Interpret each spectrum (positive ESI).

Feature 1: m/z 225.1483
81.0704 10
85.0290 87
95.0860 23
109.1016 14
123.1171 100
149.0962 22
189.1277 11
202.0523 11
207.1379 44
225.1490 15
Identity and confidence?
Ion formula C13H21O3+; adduct and structure open. RT = 8.2 min.
Assigned peaks: 225.1490: C13H21O3+ precursor; 207.1379: C13H19O2+ (H2O lost); 189.1277: C13H17O+ (2 H2O lost); 149.0962: C10H13O+ (C3H8O2 lost); 123.1171: C9H15+ (C4H6O3 lost); 109.1016: C8H13+ (C5H8O3 lost); 95.0860: C7H11+ (C6H10O3 lost); 85.0290: C4H5O2+ (C9H16O lost); 81.0704: C6H9+ (C7H12O3 lost)

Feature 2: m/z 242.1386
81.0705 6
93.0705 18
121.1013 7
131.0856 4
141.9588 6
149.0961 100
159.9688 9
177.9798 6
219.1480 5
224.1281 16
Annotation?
Ion formula C12H20NO4+; adduct and structure open. RT = 7.7 min.
Assigned peaks: 224.1281: C12H18NO3+ (H2O lost); 149.0961: C10H13O+ (C2H7NO3 lost); 131.0856: C10H11+ (C2H9NO4 lost); 121.1013: C9H13+ (C3H7NO4 lost); 93.0705: C7H9+ (C5H11NO4 lost); 81.0705: C6H9+ (C6H11NO4 lost)

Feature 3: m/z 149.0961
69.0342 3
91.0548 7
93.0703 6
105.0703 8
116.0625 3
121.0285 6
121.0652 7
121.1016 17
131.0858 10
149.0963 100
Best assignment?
Ion formula C10H13O+; adduct and structure open. RT = 8.3 min.
Assigned peaks: 149.0963: C10H13O+ precursor; 131.0858: C10H11+ (H2O lost); 121.1016: C9H13+ (CO lost); 121.0652: C8H9O+ (C2H4 lost); 116.0625: C9H8+•; 105.0703: C8H9+ (C2H4O lost); 93.0703: C7H9+ (C3H4O lost); 91.0548: C7H7+ (C3H6O lost); 69.0342: C4H5O+ (C6H8 lost)

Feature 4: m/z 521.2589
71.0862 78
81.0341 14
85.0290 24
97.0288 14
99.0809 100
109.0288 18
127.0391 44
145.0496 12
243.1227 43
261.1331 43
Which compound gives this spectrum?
Ion formula C24H41O12+; adduct and structure open. RT = 7.9 min.
Assigned peaks: 261.1331: C12H21O6+; 243.1227: C12H19O5+; 145.0496: C6H9O4+; 127.0391: C6H7O3+; 109.0288: C6H5O2+; 99.0809: C6H11O+; 97.0288: C5H5O2+; 85.0290: C4H5O2+; 81.0341: C5H5O+; 71.0862: C5H11+

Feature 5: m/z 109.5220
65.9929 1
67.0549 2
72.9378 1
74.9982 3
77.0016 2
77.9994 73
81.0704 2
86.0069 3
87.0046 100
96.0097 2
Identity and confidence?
Not annotated. RT = 8.2 min

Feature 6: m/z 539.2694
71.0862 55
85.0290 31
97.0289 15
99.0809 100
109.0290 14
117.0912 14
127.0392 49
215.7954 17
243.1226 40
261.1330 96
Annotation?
Likely formula C24H42O13 ([M+H]+, ion C24H43O13+). RT = 7.9 min.
Possible structures for C24H42O13 [M+H]+ (probability): CCCCCC(=O)OCC1OC(OC2OC(COC(=O)CCCCC)C(O)C(O)C2O)C(O)C(O)C1O: 0.29; CCCCCC(=O)OC1C(COC2OC(CO)C(OC(=O)CCCCC)C(O)C2O)OC(O)C(O)C1O: 0.14; CCCCCC(=O)OC1C(O)C(O)OC(COC2OC(CO)C(O)C(OC(=O)CCCCC)C2O)C1O: 0.10; CCC(CC)C(=O)OCC1OC(OC2OC(COC(=O)C(CC)CC)C(O)C(O)C2O)C(O)C(O)C1O: 0.09; none of these: 0.38
Assigned peaks: 261.1330: C12H21O6+; 243.1226: C12H19O5+; 127.0392: C6H7O3+; 117.0912: C6H13O2+; 109.0290: C6H5O2+; 99.0809: C6H11O+; 97.0289: C5H5O2+; 85.0290: C4H5O2+; 71.0862: C5H11+

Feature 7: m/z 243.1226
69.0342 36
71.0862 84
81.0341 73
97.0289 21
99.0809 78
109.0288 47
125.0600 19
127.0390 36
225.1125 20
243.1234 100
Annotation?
Ion formula C12H19O5+; adduct and structure open. RT = 7.8 min.
Assigned peaks: 243.1234: C12H19O5+ precursor; 225.1125: C12H17O4+ (H2O lost); 127.0390: C6H7O3+ (C6H12O2 lost); 125.0600: C7H9O2+ (C5H10O3 lost); 109.0288: C6H5O2+ (C6H14O3 lost); 99.0809: C6H11O+ (C6H8O4 lost); 97.0289: C5H5O2+ (C7H14O3 lost); 81.0341: C5H5O+ (C7H14O4 lost); 71.0862: C5H11+ (C7H8O5 lost); 69.0342: C4H5O+ (C8H14O4 lost)

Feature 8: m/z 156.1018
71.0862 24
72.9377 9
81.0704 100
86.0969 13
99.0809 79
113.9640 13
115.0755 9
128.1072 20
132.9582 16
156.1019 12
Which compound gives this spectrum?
Ion formula C8H14NO2+; adduct and structure open. Possibly formed in the source. RT = 8.1 min.
Assigned peaks: 156.1019: C8H14NO2+ precursor; 128.1072: C7H14NO+ (CO lost); 115.0755: C6H11O2+ (C2H3N lost); 99.0809: C6H11O+ (C2H3NO lost); 86.0969: C5H12N+ (C3H2O2 lost); 81.0704: C6H9+ (C2H5NO2 lost); 71.0862: C5H11+ (C3H3NO2 lost)

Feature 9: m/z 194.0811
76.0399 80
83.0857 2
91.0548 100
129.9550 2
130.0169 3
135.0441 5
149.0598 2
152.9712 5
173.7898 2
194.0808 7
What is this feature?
Best structure, with high confidence: Phenylacetylglycine, O=C(O)CNC(=O)Cc1ccccc1 (C10H11NO3, [M+H]+). Class: Carboxylic acids and derivatives. RT = 7.9 min.
Possible structures for C10H11NO3 [M+H]+ (probability): Phenylacetylglycine, O=C(O)CNC(=O)Cc1ccccc1: 0.93; none of these: 0.07
Assigned peaks: 194.0808: C10H12NO3+ precursor; 135.0441: C8H7O2+ (C2H5NO lost); 91.0548: C7H7+ benzyl/tropylium; 76.0399: C2H6NO2+ (C8H6O lost)

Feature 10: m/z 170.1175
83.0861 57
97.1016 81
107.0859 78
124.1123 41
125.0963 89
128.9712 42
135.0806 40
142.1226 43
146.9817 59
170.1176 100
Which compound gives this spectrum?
Ion formula C9H16NO2+; adduct and structure open. RT = 8.0 min.
Assigned peaks: 170.1176: C9H16NO2+ precursor; 142.1226: C8H16NO+ (CO lost); 135.0806: C9H11O+ (H2O + NH3 lost); 125.0963: C8H13O+ (CH3NO lost); 124.1123: C8H14N+ (CH2O2 lost); 107.0859: C8H11+ (CH5NO2 lost); 97.1016: C7H13+ (C2H3NO2 lost); 83.0861: C6H11+ (C3H5NO2 lost)

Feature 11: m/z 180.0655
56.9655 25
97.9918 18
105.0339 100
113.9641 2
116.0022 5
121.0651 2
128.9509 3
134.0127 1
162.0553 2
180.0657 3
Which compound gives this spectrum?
Ion formula C9H10NO3+; adduct and structure open. RT = 7.6 min.
Assigned peaks: 180.0657: C9H10NO3+ precursor; 105.0339: C7H5O+ (C2H5NO2 lost)

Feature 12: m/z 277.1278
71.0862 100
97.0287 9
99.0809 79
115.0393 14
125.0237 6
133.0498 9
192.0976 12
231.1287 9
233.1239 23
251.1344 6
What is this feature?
Ion formula C12H21O7+; adduct and structure open. RT = 8.2 min.
Assigned peaks: 133.0498: C5H9O4+ (C7H12O3 lost); 125.0237: C6H5O3+ (C6H16O4 lost); 115.0393: C5H7O3+ (C7H14O4 lost); 99.0809: C6H11O+ (C6H10O6 lost); 97.0287: C5H5O2+ (C7H16O5 lost); 71.0862: C5H11+

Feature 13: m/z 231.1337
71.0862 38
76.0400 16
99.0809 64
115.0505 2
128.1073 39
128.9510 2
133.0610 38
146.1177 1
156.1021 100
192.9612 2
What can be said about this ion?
Likely formula C10H18N2O4 ([M+H]+, ion C10H19N2O4+). RT = 8.0 min.
Possible structures for C10H18N2O4 [M+H]+ (probability): 2-[[2-(hexanoylamino)acetyl]amino]acetic acid, CCCCCC(=O)NCC(=O)NCC(=O)O (in silico): 0.17; none of these: 0.83
Assigned peaks: 156.1021: C8H14NO2+ (C2H5NO2 lost); 133.0610: C4H9N2O3+ (C6H10O lost); 128.1073: C7H14NO+ (C3H5NO3 lost); 99.0809: C6H11O+ (C4H8N2O3 lost); 76.0400: C2H6NO2+ (C8H13NO2 lost); 71.0862: C5H11+ (C5H8N2O4 lost)

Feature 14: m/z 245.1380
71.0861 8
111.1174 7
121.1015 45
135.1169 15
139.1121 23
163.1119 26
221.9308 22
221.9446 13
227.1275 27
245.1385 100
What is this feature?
Likely formula C12H20O5 ([M+H]+, ion C12H21O5+). RT = 8.2 min.
Assigned peaks: 245.1385: C12H21O5+ precursor; 227.1275: C12H19O4+ (H2O lost); 163.1119: C11H15O+ (CH6O4 lost); 139.1121: C9H15O+ (C3H6O4 lost); 135.1169: C10H15+ (C2H6O5 lost); 121.1015: C9H13+ (C3H8O5 lost); 111.1174: C8H15+ (C4H6O5 lost); 71.0861: C5H11+ (C7H10O5 lost)

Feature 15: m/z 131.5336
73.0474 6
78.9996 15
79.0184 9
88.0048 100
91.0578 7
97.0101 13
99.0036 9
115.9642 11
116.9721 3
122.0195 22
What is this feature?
Unassigned. RT = 7.7 min

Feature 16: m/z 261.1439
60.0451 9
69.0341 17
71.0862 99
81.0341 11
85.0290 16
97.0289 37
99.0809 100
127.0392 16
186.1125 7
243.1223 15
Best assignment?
Likely formula C11H20N2O5 ([M+H]+, ion C11H21N2O5+). RT = 7.7 min.
Assigned peaks: 186.1125: C9H16NO3+ (C2H5NO2 lost); 127.0392: C6H7O3+ (C5H14N2O2 lost); 99.0809: C6H11O+ (C5H10N2O4 lost); 97.0289: C5H5O2+ (C6H16N2O3 lost); 85.0290: C4H5O2+ (C7H16N2O3 lost); 81.0341: C5H5O+ (C6H16N2O4 lost); 71.0862: C5H11+ (C6H10N2O5 lost); 69.0341: C4H5O+ (C7H16N2O4 lost); 60.0451: C2H6NO+

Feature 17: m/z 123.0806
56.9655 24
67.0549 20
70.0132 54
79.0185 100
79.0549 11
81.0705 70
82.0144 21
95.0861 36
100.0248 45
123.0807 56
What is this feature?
Likely formula C8H10O ([M+H]+, ion C8H11O+). RT = 7.8 min.
Possible structures for C8H10O [M+H]+ (probability): 4-Ethylphenol, CCc1ccc(O)cc1: 0.13; 1-Phenylethanol, CC(O)c1ccccc1: 0.05; 2-Methylbenzyl alcohol, Cc1ccccc1CO: 0.04; 2,6-Xylenol, Cc1cccc(C)c1O: 0.03; none of these: 0.75
Assigned peaks: 123.0807: C8H11O+ precursor; 95.0861: C7H11+ (CO lost); 81.0705: C6H9+ (C2H2O lost); 79.0549: C6H7+ (C2H4O lost); 79.0185: C5H3O+ (C3H8 lost); 67.0549: C5H7+ (C3H4O lost)

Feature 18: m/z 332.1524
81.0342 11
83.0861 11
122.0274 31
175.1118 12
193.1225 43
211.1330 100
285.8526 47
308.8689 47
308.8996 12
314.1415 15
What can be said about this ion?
Likely formula C15H25NO5S ([M+H]+, ion C15H26NO5S+). RT = 7.6 min.
Assigned peaks: 211.1330: C12H19O3+ (C3H7NO2S lost); 193.1225: C12H17O2+ (C3H9NO3S lost); 175.1118: C12H15O+ (C3H11NO4S lost); 122.0274: C3H8NO2S+; 83.0861: C6H11+; 81.0342: C5H5O+

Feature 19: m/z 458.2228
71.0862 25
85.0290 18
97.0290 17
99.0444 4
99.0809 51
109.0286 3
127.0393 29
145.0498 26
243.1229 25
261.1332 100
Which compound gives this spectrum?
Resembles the [M+NH4]+ spectrum of Glucopyranoside, alpha-D-glucopyranosyl, 3-(2-methylpropanoate) (CC(C)C(=O)OC1C(O)C(CO)OC(OC2OC(CO)C(O)C(O)C2O)C1O, m/z 430.1919); the precursor differs by +C2H4. That gives C18H32O12 ([M+NH4]+). The formula is firmer than the structure. RT = 7.6 min.
Assigned peaks: 261.1332: C12H21O6+ (C6H15NO6 lost); 243.1229: C12H19O5+; 145.0498: C6H9O4+; 127.0393: C6H7O3+; 109.0286: C6H5O2+; 99.0809: C6H11O+; 99.0444: C5H7O2+; 97.0290: C5H5O2+; 85.0290: C4H5O2+; 71.0862: C5H11+

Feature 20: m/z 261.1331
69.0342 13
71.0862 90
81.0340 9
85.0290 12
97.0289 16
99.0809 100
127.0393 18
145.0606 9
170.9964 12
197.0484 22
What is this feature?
Ion formula C12H21O6+; adduct and structure open. RT = 7.8 min.
Assigned peaks: 127.0393: C6H7O3+ (C6H14O3 lost); 99.0809: C6H11O+ (C6H10O5 lost); 97.0289: C5H5O2+ (C7H16O4 lost); 85.0290: C4H5O2+ (C8H16O4 lost); 81.0340: C5H5O+ (C7H16O5 lost); 71.0862: C5H11+ (C7H10O6 lost); 69.0342: C4H5O+ (C8H16O5 lost)

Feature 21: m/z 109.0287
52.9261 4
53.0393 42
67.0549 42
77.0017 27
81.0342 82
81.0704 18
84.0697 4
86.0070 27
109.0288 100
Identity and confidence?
Ion formula C6H5O2+; adduct and structure open. RT = 7.9 min.
Possible structures (probability): 5-Hydroxymethyl-2-furancarboxaldehyde, O=Cc1ccc(CO)o1 as [M+H-H2O]+: 0.09; 1,2-Benzoquinone, O=C1C=CC=CC1=O as [M+H]+: 0.09; 1,4-benzoquinone, O=C1C=CC(=O)C=C1 as [M+H]+: 0.06; none of these: 0.76
Assigned peaks: 109.0288: C6H5O2+ precursor; 81.0342: C5H5O+ (CO lost); 53.0393: C4H5+ (C2O2 lost)

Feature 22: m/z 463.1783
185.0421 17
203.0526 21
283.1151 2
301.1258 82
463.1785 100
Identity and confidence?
Likely formula C18H32O12 ([M+Na]+, ion C18H32NaO12+). RT = 7.9 min.
Assigned peaks: 463.1785: C18H32NaO12+ precursor; 301.1258: C12H22NaO7+ (C6H10O5 lost); 203.0526: C6H12NaO6+; 185.0421: C6H10NaO5+

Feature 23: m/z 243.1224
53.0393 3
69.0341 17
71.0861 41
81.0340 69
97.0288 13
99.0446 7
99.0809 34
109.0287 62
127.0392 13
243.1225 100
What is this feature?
Ion formula C12H19O5+; adduct and structure open. RT = 8.1 min.
Assigned peaks: 243.1225: C12H19O5+ precursor; 127.0392: C6H7O3+ (C6H12O2 lost); 109.0287: C6H5O2+ (C6H14O3 lost); 99.0809: C6H11O+ (C6H8O4 lost); 99.0446: C5H7O2+ (C7H12O3 lost); 97.0288: C5H5O2+ (C7H14O3 lost); 81.0340: C5H5O+ (C7H14O4 lost); 71.0861: C5H11+ (C7H8O5 lost); 69.0341: C4H5O+ (C8H14O4 lost); 53.0393: C4H5+ (C8H14O5 lost)

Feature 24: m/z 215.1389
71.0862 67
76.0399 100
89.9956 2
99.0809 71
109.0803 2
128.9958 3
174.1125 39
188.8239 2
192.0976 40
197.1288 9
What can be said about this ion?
Ion formula C10H19N2O3+; adduct and structure open. RT = 8.2 min.
Assigned peaks: 197.1288: C10H17N2O2+ (H2O lost); 174.1125: C8H16NO3+ (C2H3N lost); 99.0809: C6H11O+ (C4H8N2O2 lost); 76.0399: C2H6NO2+ (C8H13NO lost); 71.0862: C5H11+ (C5H8N2O3 lost)

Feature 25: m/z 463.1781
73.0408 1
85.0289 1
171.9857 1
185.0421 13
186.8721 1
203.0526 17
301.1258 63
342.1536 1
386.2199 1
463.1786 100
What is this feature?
Likely formula C18H32O12 ([M+Na]+, ion C18H32NaO12+). RT = 7.6 min.
Assigned peaks: 463.1786: C18H32NaO12+ precursor; 301.1258: C12H22NaO7+ (C6H10O5 lost); 203.0526: C6H12NaO6+; 185.0421: C6H10NaO5+

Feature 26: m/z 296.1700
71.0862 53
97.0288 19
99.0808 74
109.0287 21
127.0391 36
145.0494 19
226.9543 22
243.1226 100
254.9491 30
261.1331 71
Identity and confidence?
Likely formula C12H22O7 ([M+NH4]+, ion C12H26NO7+). RT = 8.1 min.
Possible structures for C12H22O7 [M+NH4]+ (probability): [(2R,3R,4S,5R)-2,3,4,5-tetrahydroxy-6-oxohexyl] hexanoate, CCCCCC(=O)OCC(O)C(O)C(O)C(O)C=O: 0.10; CCCCCC(=O)OCC1OC(O)C(O)C(O)C1O: 0.08; none of these: 0.82
Assigned peaks: 261.1331: C12H21O6+ (H2O + NH3 lost); 243.1226: C12H19O5+ (2 H2O + NH3 lost); 145.0494: C6H9O4+ (C6H17NO3 lost); 127.0391: C6H7O3+ (C6H19NO4 lost); 109.0287: C6H5O2+ (C6H21NO5 lost); 99.0808: C6H11O+ (C6H15NO6 lost); 97.0288: C5H5O2+ (C7H21NO5 lost); 71.0862: C5H11+

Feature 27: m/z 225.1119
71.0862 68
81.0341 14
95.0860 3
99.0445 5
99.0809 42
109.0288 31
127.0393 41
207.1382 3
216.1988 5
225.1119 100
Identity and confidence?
Ion formula C12H17O4+; adduct and structure open. RT = 7.9 min.
Assigned peaks: 225.1119: C12H17O4+ precursor; 127.0393: C6H7O3+ (C6H10O lost); 109.0288: C6H5O2+ (C6H12O2 lost); 99.0809: C6H11O+ (C6H6O3 lost); 99.0445: C5H7O2+ (C7H10O2 lost); 95.0860: C7H11+ (C5H6O4 lost); 81.0341: C5H5O+ (C7H12O3 lost); 71.0862: C5H11+ (C7H6O4 lost)

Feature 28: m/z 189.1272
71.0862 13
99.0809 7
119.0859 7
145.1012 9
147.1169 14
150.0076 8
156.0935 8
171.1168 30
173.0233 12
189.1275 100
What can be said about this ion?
Ion formula C13H17O+; adduct and structure open. RT = 8.3 min.
Assigned peaks: 189.1275: C13H17O+ precursor; 171.1168: C13H15+ (H2O lost); 156.0935: C12H12+•; 147.1169: C11H15+ (C2H2O lost); 145.1012: C11H13+ (C2H4O lost); 119.0859: C9H11+ (C4H6O lost); 99.0809: C6H11O+ (C7H6 lost); 71.0862: C5H11+ (C8H6O lost)

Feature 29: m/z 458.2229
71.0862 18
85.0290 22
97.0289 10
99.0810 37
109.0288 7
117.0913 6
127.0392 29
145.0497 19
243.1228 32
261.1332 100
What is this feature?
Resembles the [M+NH4]+ spectrum of Glucopyranoside, alpha-D-glucopyranosyl, 3-(2-methylpropanoate) (CC(C)C(=O)OC1C(O)C(CO)OC(OC2OC(CO)C(O)C(O)C2O)C1O, m/z 430.1919); the precursor differs by +C2H4. Ion C18H36NO12+, neutral C18H32O12. The scaffold is a hypothesis. RT = 8.0 min.
Assigned peaks: 261.1332: C12H21O6+ (C6H15NO6 lost); 243.1228: C12H19O5+; 145.0497: C6H9O4+; 127.0392: C6H7O3+; 117.0913: C6H13O2+; 109.0288: C6H5O2+; 99.0810: C6H11O+; 97.0289: C5H5O2+; 85.0290: C4H5O2+; 71.0862: C5H11+

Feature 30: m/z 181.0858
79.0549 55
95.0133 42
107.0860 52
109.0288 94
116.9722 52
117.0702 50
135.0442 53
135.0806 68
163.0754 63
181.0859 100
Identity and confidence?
Likely formula C10H12O3 ([M+H]+, ion C10H13O3+). RT = 7.9 min.
Assigned peaks: 181.0859: C10H13O3+ precursor; 163.0754: C10H11O2+ (H2O lost); 135.0806: C9H11O+ (CH2O2 lost); 135.0442: C8H7O2+ (C2H6O lost); 117.0702: C9H9+ (CH2O2 + H2O lost); 109.0288: C6H5O2+ (C4H8O lost); 107.0860: C8H11+ (C2H2O3 lost); 95.0133: C5H3O2+ (C5H10O lost); 79.0549: C6H7+ (C4H6O3 lost)

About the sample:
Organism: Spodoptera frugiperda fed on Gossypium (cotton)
Mass spectrometer: Q Exactive
Preparation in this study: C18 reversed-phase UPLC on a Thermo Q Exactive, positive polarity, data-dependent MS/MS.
Material: larval faeces
Method: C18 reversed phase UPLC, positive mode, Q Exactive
Study: Massive Cotton pos gutcontent faeces
